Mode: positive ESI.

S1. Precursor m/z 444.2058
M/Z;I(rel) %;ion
93.070;8;C7H9+
95.086;6;C7H11+
109.101;9;C8H13+
126.022;12;C2H8NO3S+
137.096;11;C9H13O+
149.096;7;C10H13O+
165.091;100;C10H13O2+
177.091;7;C11H13O2+
189.091;7;C12H13O2+
203.107;22;C13H15O2+
208.063;7;C7H14NO4S+
283.169;12;C19H23O2+
301.180;31;C19H25O3+
426.194;26;C21H32NO6S+ loss of H2O
Call: Best ion formula, uncertain: C21H34NO7S+. This ion alone may not settle the call. RT = 5.3 min

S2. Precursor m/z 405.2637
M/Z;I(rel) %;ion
95.086;14;C7H11+
97.065;49;C6H9O+
145.101;15;C11H13+
157.101;14;C12H13+
169.101;14;C13H13+
209.133;31;C16H17+
227.143;15;C16H19O+
241.159;18;C17H21O+
253.158;18;
268.182;24;C19H24O+•
333.221;19;C24H29O+ loss of H8O4
351.231;33;C24H31O2+ loss of 3 H2O
369.242;66;C24H33O3+ loss of 2 H2O
405.263;100;C24H37O5+ precursor
Call: Composition C24H37O5+; not identified further. RT = 5.6 min

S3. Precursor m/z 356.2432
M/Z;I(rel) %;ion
55.055;9;C4H7+
57.070;8;C4H9+
60.081;16;C3H10N+
67.054;24;C5H7+
69.070;18;C5H9+
79.054;25;C6H7+
81.070;9;C6H9+
83.049;12;C5H7O+
85.029;26;C4H5O2+
93.070;30;C7H9+
107.086;17;C8H11+
135.117;19;C10H15+
153.128;29;C10H17O+
356.243;100;C19H34NO5+ precursor
Call: Lipid: CAR 12:2;O (C19H33NO5, [M+H]+). RT = 5.4 min

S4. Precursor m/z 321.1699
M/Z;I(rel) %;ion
55.055;14;C4H7+
69.070;12;C5H9+
81.070;14;C6H9+
93.070;14;C7H9+
95.086;12;C7H11+
109.101;22;C8H13+
137.060;15;C8H9O2+
165.055;100;C9H9O3+
167.070;69;C9H11O3+
191.070;13;C11H11O3+
205.086;51;C12H13O3+
275.164;30;C17H23O3+ loss of CH2O2
285.148;25;C18H21O3+ loss of 2 H2O
303.159;70;C18H23O4+ loss of H2O
Call: Composition C18H25O5+; not identified further. RT = 6.0 min

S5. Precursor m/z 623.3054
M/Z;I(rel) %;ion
148.076;100;C9H10NO+
166.086;43;C9H12NO2+
180.048;23;
242.087;74;C11H12F2N2O2+•
273.159;45;C16H21N2O2+
289.135;29;
291.171;48;
299.139;31;
301.101;60;
301.154;40;C17H21N2O3+
468.213;51;C31H28F2NO+
498.213;54;
605.296;55;C34H39F2N4O4+ loss of H2O
623.304;72;C34H41F2N4O5+ precursor
Call: Formula C34H40F2N4O5 ([M+H]+), rings plus double bonds: 16. No structure assigned. RT = 5.8 min

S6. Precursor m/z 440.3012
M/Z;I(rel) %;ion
81.070;11;C6H9+
93.070;13;C7H9+
95.086;14;C7H11+
107.086;12;C8H11+
138.091;13;
145.102;11;C11H13+
209.132;13;C16H17+
243.113;14;
285.123;15;
333.221;11;
351.230;21;
369.242;100;C24H33O3+ loss of H9NO3
387.252;40;C24H35O4+ loss of 2 H2O + NH3
405.264;16;C24H37O5+ loss of H2O + NH3
Call: Likely formula C24H38O6 ([M+NH4]+, ion C24H42NO6+). Likely class: Steroids and steroid derivatives. RT = 5.6 min.
Ranked candidates for C24H38O6 [M+NH4]+: CC(CCC(=O)O)C1CCC2C3C(O)CC4CC(O)CCC4(C)C3C(=O)C(O)C12C (15%) | CC(CCC(=O)O)C1CCC2C3C(=O)C(O)C4CC(O)CCC4(C)C3CC(O)C12C (11%) | CC(CCC(=O)O)C1CCC2C3C(O)CC4CC(O)CCC4(C)C3(O)CC(=O)C12C (4%) | none of these (70%)

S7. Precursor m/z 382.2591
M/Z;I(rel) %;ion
60.081;28;C3H10N+
67.054;12;C5H7+
79.054;8;C6H7+
81.070;14;C6H9+
85.028;86;C4H5O2+
91.054;11;C7H7+
93.070;10;C7H9+
95.086;11;C7H11+
105.070;8;C8H9+
119.086;10;C9H11+
144.102;10;C7H14NO2+
161.133;12;C12H17+
232.118;51;C10H18NO5+
382.259;100;C21H36NO5+ precursor
Call: Fragments are those of a acylcarnitine. Mass fits CAR 14:3;O, C21H35NO5, as [M+H]+. Only the carbons, unsaturation and extra oxygens of the chain are known. RT = 5.9 min

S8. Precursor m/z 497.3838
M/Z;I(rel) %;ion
69.070;6;C5H9+
71.049;5;C4H7O+
81.070;13;C6H9+
93.070;8;C7H9+
95.086;9;C7H11+
107.086;6;C8H11+
109.101;10;C8H13+
115.076;10;C6H11O2+
121.101;5;C9H13+
135.117;5;C10H15+
149.096;100;C10H13O+
153.128;8;C10H17O+
165.091;10;C10H13O2+
189.128;7;C13H17O+
Call: Best ion formula, uncertain: C29H53O6+. RT = 6.6 min

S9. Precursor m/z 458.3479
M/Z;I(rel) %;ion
57.034;4;C3H5O+
60.081;16;C3H10N+
67.054;4;C5H7+
69.070;5;C5H9+
79.054;4;C6H7+
81.070;9;C6H9+
83.085;3;
85.028;100;C4H5O2+
93.070;5;C7H9+
95.086;7;C7H11+
107.086;4;
121.101;4;
315.253;6;C18H35O4+
458.348;77;C25H48NO6+ precursor
Call: CAR 18:1;O2, C25H47NO6, [M+H]+; acylcarnitine by its class-specific fragments. RT = 6.2 min

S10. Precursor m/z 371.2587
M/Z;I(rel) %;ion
55.055;9;C4H7+
81.070;11;C6H9+
93.070;12;C7H9+
95.086;11;C7H11+
105.070;15;C8H9+
107.086;10;C8H11+
143.085;10;C11H11+
145.101;14;C11H13+
157.101;12;C12H13+
159.117;11;C12H15+
183.117;10;C14H15+
197.133;11;C15H17+
353.247;79;C24H33O2+ loss of H2O
371.258;100;C24H35O3+ precursor
Call: Composition C24H35O3+; not identified further. RT = 5.6 min

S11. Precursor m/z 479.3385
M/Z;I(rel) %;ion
67.054;11;C5H7+
69.070;13;C5H9+
81.070;23;C6H9+
95.086;19;C7H11+
109.102;10;C8H13+
149.096;49;C10H13O+
181.050;16;C9H9O4+
195.065;37;C10H11O4+
209.081;20;C11H13O4+
223.097;21;C12H15O4+
237.113;18;C13H17O4+
443.315;19;C28H43O4+ loss of 2 H2O
461.327;100;C28H45O5+ loss of H2O
479.336;54;C28H47O6+ precursor
Call: Composition C28H47O6+; not identified further. RT = 6.3 min

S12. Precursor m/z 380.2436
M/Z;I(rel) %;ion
60.081;29;C3H10N+
79.054;10;C6H7+
81.070;9;C6H9+
85.028;94;C4H5O2+
91.054;16;C7H7+
93.070;13;C7H9+
105.070;9;C8H9+
117.070;24;C9H9+
131.086;10;C10H11+
133.101;7;C10H13+
144.102;10;C7H14NO2+
159.116;7;C12H15+
232.118;60;C10H18NO5+
380.243;100;C21H34NO5+ precursor
Call: Lipid: CAR 14:4;O (C21H33NO5, [M+H]+). RT = 5.5 min

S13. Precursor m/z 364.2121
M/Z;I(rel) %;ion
81.070;28;C6H9+
95.086;19;C7H11+
136.076;20;C8H10NO+
138.091;15;C8H12NO+
151.075;39;C9H11O2+
154.087;86;C8H12NO2+
166.086;75;C9H12NO2+
178.086;20;C10H12NO2+
196.097;51;C10H14NO3+
208.097;51;C11H14NO3+
286.180;22;C18H24NO2+ loss of C2H6O3
304.191;25;C18H26NO3+ loss of C2H4O2
328.191;22;C20H26NO3+ loss of 2 H2O
346.201;100;C20H28NO4+ loss of H2O
Call: Likely formula C20H29NO5 ([M+H]+, ion C20H30NO5+). RT = 5.9 min

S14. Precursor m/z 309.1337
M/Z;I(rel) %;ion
171.080;18;C12H11O+
189.054;17;C11H9O3+
189.091;23;C12H13O2+
195.102;24;C11H15O3+
197.081;38;C10H13O4+
199.076;32;C13H11O2+
203.107;17;C13H15O2+
217.086;41;C13H13O3+ loss of C3H8O3
231.102;69;C14H15O3+ loss of C2H6O3
259.096;52;C15H15O4+ loss of CH6O2
263.128;35;C15H19O4+ loss of CH2O2
277.108;25;C15H17O5+ loss of CH4O
291.123;100;C16H19O5+ loss of H2O
309.133;20;C16H21O6+ precursor
Call: Likely formula C16H20O6 ([M+H]+, ion C16H21O6+). RT = 5.7 min.
Ranked candidates for C16H20O6 [M+H]+: COC1=C(OC)C(=O)C(CCC2(C)CCC(=O)O2)=C(C)C1=O (30%) | COC1=C(OC)C(=O)C(CC=C(C)CCC(=O)O)=C(C)C1=O (17%) | COCC12C(=O)C(OC)=CC(=O)C1CC=C(C)C2CC(=O)O (9%) | C=CCC1=C(C(C)(C)CC(=O)O)C(=O)C(OC)=C(OC)C1=O (4%) | none of these (40%)

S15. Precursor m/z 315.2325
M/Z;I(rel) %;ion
69.070;36;C5H9+
81.070;58;C6H9+
85.065;71;C5H9O+
93.070;46;C7H9+
95.086;39;C7H11+
121.101;57;C9H13+
139.112;42;C9H15O+
157.102;64;C12H13+
159.117;43;C12H15+
203.128;75;
223.148;35;
279.209;47;C21H27+ loss of 2 H2O
297.222;100;C21H29O+ loss of H2O
315.231;45;C21H31O2+ precursor
Call: Composition C21H31O2+; not identified further. RT = 6.0 min.
Ranked candidates for C21H30O2 [M+H]+: 7-Dehydropregnenolone, CC(=O)C1CCC2C3=CC=C4CC(O)CCC4(C)C3CCC12C (35%) | none of these (65%)

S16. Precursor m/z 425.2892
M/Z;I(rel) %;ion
81.070;42;C6H9+
93.070;63;C7H9+
95.086;85;C7H11+
105.070;30;C8H9+
107.086;42;C8H11+
119.086;30;C9H11+
121.101;26;C9H13+
145.101;23;C11H13+
335.237;38;C24H31O+ loss of H10O5
353.247;100;C24H33O2+ loss of H8O4
371.258;73;C24H35O3+ loss of 3 H2O
372.261;48;
407.279;43;C24H39O5+ loss of H2O
425.289;40;C24H41O6+ precursor
Call: Likely formula C24H40O6 ([M+H]+, ion C24H41O6+). RT = 6.1 min.
Ranked candidates for C24H40O6 [M+H]+: CC(CCC(=O)O)C1CCC2C3C(O)C(O)C4CC(O)CCC4(C)C3CC(O)C12C (25%) | CC(CCC(=O)O)C1CCC2C3C(O)C(O)C4CC(O)C(O)CC4(C)C3CCC12C (7%) | CC(CCC(=O)O)C1(O)CCC2C3C(O)CC4(O)CC(O)CCC4(C)C3CCC21C (5%) | CC(CC(O)C(=O)O)C1CCC2C3C(O)C(O)C4CC(O)CCC4(C)C3CCC12C (in silico) (4%) | none of these (59%)

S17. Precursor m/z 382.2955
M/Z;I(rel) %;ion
55.054;7;C4H7+
60.081;18;C3H10N+
67.054;6;C5H7+
69.070;56;C5H9+
81.070;9;C6H9+
83.086;8;C6H11+
85.028;93;C4H5O2+
95.085;5;C7H11+
109.101;15;C8H13+
123.117;10;C9H15+
144.102;5;C7H14NO2+
165.091;7;
319.191;10;
382.295;100;C22H40NO4+ precursor
Call: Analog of CAR 18:2; mass difference -42.0470, -C3H6. 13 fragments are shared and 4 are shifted. Ion C22H40NO4+, neutral C22H39NO4. Likely change: C3H6 fewer (shorter chain). Treat the relationship as a lead only. RT = 6.3 min

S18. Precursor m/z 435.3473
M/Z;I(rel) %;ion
69.070;11;C5H9+
81.070;42;C6H9+
95.086;11;C7H11+
99.080;31;C6H11O+
107.086;13;C8H11+
109.101;12;C8H13+
127.112;25;C8H15O+
145.101;11;C11H13+
147.117;11;C11H15+
159.117;12;C12H15+
253.195;13;
255.211;17;
271.206;15;
417.336;100;C27H45O3+ loss of H2O
Call: Likely formula C27H46O4 ([M+H]+, ion C27H47O4+). RT = 5.3 min

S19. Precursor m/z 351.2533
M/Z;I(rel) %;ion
81.070;50;C6H9+
93.070;37;C7H9+
95.086;33;C7H11+
105.070;33;C8H9+
107.086;34;C8H11+
109.101;23;C8H13+
119.086;32;C9H11+
133.101;24;C10H13+
147.117;25;C11H15+
161.133;30;C12H17+
269.226;100;
297.221;28;
315.232;86;C21H31O2+ loss of 2 H2O
333.242;40;C21H33O3+ loss of H2O
Call: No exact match. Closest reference: Androstane-3,17-diol, CC12CCC3C(CCC4CC(O)CCC43C)C1CCC2O ([M+H]+ 293.2475), shifted by +58.0055 (+C2H2O2). (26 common, 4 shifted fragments) Likely C21H34O4, observed as [M+H]+. The scaffold is a hypothesis. RT = 6.2 min

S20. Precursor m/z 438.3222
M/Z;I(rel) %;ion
60.081;18;C3H10N+
67.054;28;C5H7+
69.070;12;C5H9+
71.049;12;C4H7O+
79.054;18;C6H7+
81.070;26;C6H9+
85.029;23;C4H5O2+
91.054;21;C7H7+
93.070;17;C7H9+
95.086;24;C7H11+
105.070;11;C8H9+
109.101;14;C8H13+
119.086;10;C9H11+
438.322;100;C25H44NO5+ precursor
Call: Level 3: CAR 18:3;O | C25H43NO5 | [M+H]+. RT = 6.5 min

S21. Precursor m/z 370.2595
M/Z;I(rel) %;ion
67.054;34;C5H7+
79.054;34;C6H7+
81.033;25;C5H5O+
81.070;34;C6H9+
85.029;100;C4H5O2+
91.054;32;C7H7+
93.070;25;C7H9+
95.086;24;C7H11+
105.070;35;C8H9+
107.086;25;C8H11+
117.070;38;C9H9+
131.086;34;C10H11+
149.096;27;C10H13O+
177.091;25;C11H13O2+
Call: [M+H]+ of CAR 13:2;O, C20H35NO5 (rule-based lipid annotation). The places of the oxygens and of any double bond are not determined. RT = 6.5 min

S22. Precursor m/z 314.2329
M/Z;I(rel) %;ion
60.081;5;C3H10N+
69.070;4;
73.029;3;
85.028;100;C4H5O2+
153.128;5;C10H17O+
157.050;4;C7H9O4+
255.159;11;C14H23O4+ loss of C3H9N
314.233;38;C17H32NO4+ precursor
Call: Lipid: CAR 10:1 (C17H31NO4, [M+H]+). RT = 5.3 min

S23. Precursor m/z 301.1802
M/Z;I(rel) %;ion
81.070;6;C6H9+
93.070;10;C7H9+
105.070;6;C8H9+
107.086;7;C8H11+
109.101;8;C8H13+
119.086;6;C9H11+
137.096;15;C9H13O+
149.096;10;C10H13O+
165.091;100;C10H13O2+
189.091;8;C12H13O2+
203.107;19;C13H15O2+ loss of C6H10O
240.232;17;
283.169;22;C19H23O2+ loss of H2O
301.181;25;C19H25O3+ precursor
Call: Composition C19H25O3+; not identified further. RT = 6.2 min

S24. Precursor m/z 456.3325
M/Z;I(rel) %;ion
60.081;19;C3H10N+
67.054;9;C5H7+
69.070;6;C5H9+
79.054;7;C6H7+
81.070;10;C6H9+
85.028;100;C4H5O2+
93.070;10;C7H9+
95.086;8;C7H11+
107.086;6;C8H11+
121.101;11;C9H13+
135.117;8;C10H15+
144.102;5;C7H14NO2+
277.217;8;C18H29O2+
456.332;100;C25H46NO6+ precursor
Call: Level 3: CAR 18:2;O2 | C25H45NO6 | [M+H]+. Only the carbons, unsaturation and extra oxygens of the chain are known. RT = 6.0 min

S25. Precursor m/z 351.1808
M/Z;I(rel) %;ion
55.055;13;C4H7+
93.070;12;C7H9+
95.086;9;C7H11+
107.086;8;C8H11+
109.101;8;C8H13+
151.076;17;C9H11O2+
154.063;18;C8H10O3+•
169.086;8;C9H13O3+
174.067;8;
197.081;100;C10H13O4+
235.097;26;C13H15O4+
241.123;9;C16H17O2+
315.160;10;C19H23O4+ loss of 2 H2O
333.171;26;C19H25O5+ loss of H2O
Call: Likely formula C19H26O6 ([M+H]+, ion C19H27O6+). RT = 6.5 min

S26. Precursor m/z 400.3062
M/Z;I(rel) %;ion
55.055;18;C4H7+
60.081;20;C3H10N+
67.054;47;C5H7+
69.070;19;C5H9+
79.054;18;C6H7+
81.070;53;C6H9+
83.086;18;C6H11+
91.054;25;C7H7+
93.070;25;C7H9+
95.086;82;C7H11+
97.101;20;C7H13+
109.102;36;C8H13+
123.117;20;C9H15+
400.304;100;C22H42NO5+ precursor
Call: Composition C22H42NO5+; not identified further. RT = 6.4 min

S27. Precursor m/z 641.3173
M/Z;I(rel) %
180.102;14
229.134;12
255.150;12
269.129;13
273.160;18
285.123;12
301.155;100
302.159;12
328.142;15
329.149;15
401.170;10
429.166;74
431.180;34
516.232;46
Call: No annotation. RT = 5.8 min

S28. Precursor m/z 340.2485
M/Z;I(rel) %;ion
55.054;3;
57.034;3;
60.081;13;C3H10N+
67.054;6;C5H7+
81.070;10;C6H9+
85.028;100;C4H5O2+
95.086;12;C7H11+
119.086;3;
161.132;5;C12H17+
179.144;4;C12H19O+
340.248;65;C19H34NO4+ precursor
Call: Lipid: CAR 12:2 (C19H33NO4, [M+H]+). The chain is known only by its carbons and double bonds. RT = 5.7 min

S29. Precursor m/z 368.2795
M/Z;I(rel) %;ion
85.065;17;
95.086;13;C7H11+
131.086;16;C10H11+
145.101;18;C11H13+
157.102;12;C12H13+
159.117;13;C12H15+
197.132;13;C15H17+
239.180;18;
257.189;11;
279.211;21;C21H27+ loss of H11NO4
297.222;100;C21H29O+ loss of H9NO3
315.232;80;C21H31O2+ loss of 2 H2O + NH3
333.242;23;
351.251;12;
Call: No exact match. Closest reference: 3-Dehydrocholic acid, CC(CCC(=O)O)C1CCC2C3C(O)CC4CC(=O)CCC4(C)C3CC(O)C12C ([M+NH4]+ 424.3057), shifted by -56.0262 (-C3H4O). 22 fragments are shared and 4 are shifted. So [M+NH4]+ of C21H34O4. The link is tentative. RT = 5.7 min

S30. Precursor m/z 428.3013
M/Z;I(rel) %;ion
60.081;17;C3H10N+
67.054;15;C5H7+
79.054;8;C6H7+
81.070;13;C6H9+
85.028;60;C4H5O2+
91.054;9;C7H7+
93.070;10;C7H9+
95.086;10;C7H11+
109.101;8;C8H13+
121.101;10;C9H13+
137.096;11;C9H13O+
165.091;70;C10H13O2+
276.126;9;
428.301;100;C23H42NO6+ precursor
Call: CAR 16:2;O2, C23H41NO6, [M+H]+; acylcarnitine by its class-specific fragments. RT = 5.6 min

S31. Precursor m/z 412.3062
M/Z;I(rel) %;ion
60.081;16;C3H10N+
67.054;24;C5H7+
69.070;21;C5H9+
79.054;11;C6H7+
81.070;17;C6H9+
85.029;18;C4H5O2+
93.070;17;C7H9+
95.086;16;C7H11+
107.086;11;C8H11+
109.101;15;C8H13+
121.101;26;C9H13+
135.117;13;C10H15+
191.180;10;C14H23+
412.306;100;C23H42NO5+ precursor
Call: [M+H]+ of CAR 16:2;O, C23H41NO5 (rule-based lipid annotation). Only the carbons, unsaturation and extra oxygens of the chain are known. RT = 6.4 min

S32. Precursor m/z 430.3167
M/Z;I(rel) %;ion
57.034;3;
60.081;13;C3H10N+
67.054;3;
69.070;4;
81.070;5;C6H9+
83.086;4;
85.028;100;C4H5O2+
95.086;6;C7H11+
135.117;3;
144.102;4;
287.222;8;C16H31O4+
430.316;74;C23H44NO6+ precursor
Call: Fragments are those of a acylcarnitine. Mass fits CAR 16:1;O2, C23H43NO6, as [M+H]+. The places of the oxygens and of any double bond are not determined. RT = 5.8 min

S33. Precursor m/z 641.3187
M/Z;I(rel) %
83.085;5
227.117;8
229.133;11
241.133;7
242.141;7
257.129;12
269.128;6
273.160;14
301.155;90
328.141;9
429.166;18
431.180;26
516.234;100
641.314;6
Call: Unknown. RT = 6.1 min

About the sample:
Species: Mus musculus
MS platform: Q Exactive
Title: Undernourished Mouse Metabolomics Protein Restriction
